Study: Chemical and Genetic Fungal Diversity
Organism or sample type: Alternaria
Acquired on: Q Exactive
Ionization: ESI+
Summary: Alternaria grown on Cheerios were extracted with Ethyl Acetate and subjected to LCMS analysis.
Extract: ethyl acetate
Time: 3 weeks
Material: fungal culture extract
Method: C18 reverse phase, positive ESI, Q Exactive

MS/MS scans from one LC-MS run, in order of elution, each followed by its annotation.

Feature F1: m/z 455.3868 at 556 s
69.070 : 25 <C5H9+>, 83.085 : 30 <C6H11+>, 87.080 : 23 <C5H11O+>, 95.085 : 23 <C7H11+>, 107.085 : 21 <C8H11+>, 109.101 : 29 <C8H13+>, 119.085 : 21 <C9H11+>, 121.101 : 20, 123.116 : 36 <C9H15+>, 133.101 : 24 <C10H13+>, 159.116 : 100 <C12H15+>, 167.143 : 33 <C11H19O+>, 229.194 : 23 <C17H25+>, 255.210 : 60 <C19H27+>, 273.221 : 49 <C19H29O+>, 419.366 : 30 <C31H47+ (2 H2O lost)>, 437.376 : 63 <C31H49O+ (H2O lost)>, 455.387 : 65 <C31H51O2+ precursor>
Annotation?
Ion formula C31H51O2+; adduct and structure open.

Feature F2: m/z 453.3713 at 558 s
69.070 : 26 <C5H9+>, 81.070 : 15 <C6H9+>, 83.085 : 36 <C6H11+>, 87.080 : 21 <C5H11O+>, 95.085 : 22 <C7H11+>, 107.085 : 20 <C8H11+>, 109.101 : 29 <C8H13+>, 119.085 : 16 <C9H11+>, 121.101 : 22, 123.080 : 16 <C8H11O+>, 123.116 : 31 <C9H15+>, 133.101 : 25 <C10H13+>, 167.143 : 37 <C11H19O+>, 229.158 : 28 <C16H21O+>, 245.189 : 20 <C17H25O+>, 271.205 : 100 <C19H27O+>, 435.361 : 42 <C31H47O+ (H2O lost)>, 453.371 : 64 <C31H49O2+ precursor>
Identity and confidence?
Ion formula C31H49O2+; adduct and structure open.

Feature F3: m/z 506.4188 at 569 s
71.049 : 31 <C4H7O+>, 79.054 : 11 <C6H7+>, 81.070 : 21 <C6H9+>, 85.065 : 9 <C5H9O+>, 93.070 : 9 <C7H9+>, 95.085 : 12 <C7H11+>, 97.065 : 51 <C6H9O+>, 105.070 : 12 <C8H9+>, 107.085 : 51 <C8H11+>, 111.080 : 22 <C7H11O+>, 119.085 : 8 <C9H11+>, 123.080 : 9 <C8H11O+>, 131.085 : 26 <C10H11+>, 145.101 : 21 <C11H13+>, 147.116 : 26 <C11H15+>, 173.132 : 20 <C13H17+>, 191.143 : 100 <C13H19O+>, 311.293 : 10 <C20H39O2+>
What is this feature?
Tentative composition C31H56NO4+.
